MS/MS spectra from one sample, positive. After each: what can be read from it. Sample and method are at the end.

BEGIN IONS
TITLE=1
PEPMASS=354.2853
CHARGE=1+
85.1013 26 C6H13+
89.0598 80 C4H9O2+
103.0391 53 C4H7O3+
103.0754 100 C5H11O2+
115.1118 44 C7H15O+
117.0547 17 C5H9O3+
147.1017 31 C7H15O3+
159.1381 49 C9H19O2+
173.1538 22 C10H21O2+
337.2581 23 C17H37O6+
END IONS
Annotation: Ion C17H40NO6+, likely [M+NH4]+ of C17H36O6; structure open. Observed at 487 s.

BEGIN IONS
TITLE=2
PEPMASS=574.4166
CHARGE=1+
87.0442 17 C4H7O2+
89.0598 100 C4H9O2+
103.0754 54 C5H11O2+
115.1118 27 C7H15O+
117.0911 11 C6H13O2+
131.0704 7 C6H11O3+
131.1068 9 C7H15O2+
133.0860 67
159.1382 55 C9H19O2+
177.1123 22 C8H17O4+
END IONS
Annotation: Ion C27H60NO11+, likely [M+NH4]+ of C27H56O11; structure open. Observed at 494 s.

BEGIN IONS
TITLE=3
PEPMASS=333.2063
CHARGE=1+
97.0649 6 C6H9O+
139.0754 13 C8H11O2+
145.1013 7 C11H13+
159.1169 6 C12H15+
199.1482 14 C15H19+
217.1589 17 C15H21O+
273.1852 10 C18H25O2+
297.1852 13 C20H25O2+
315.1958 28 C20H27O3+
333.2062 100 C20H29O4+ precursor
END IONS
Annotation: Ion formula C20H29O4+; adduct and structure open. Observed at 497 s.

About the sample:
Source given for the study: environmental samples
Acquired on: Q Exactive
Sample: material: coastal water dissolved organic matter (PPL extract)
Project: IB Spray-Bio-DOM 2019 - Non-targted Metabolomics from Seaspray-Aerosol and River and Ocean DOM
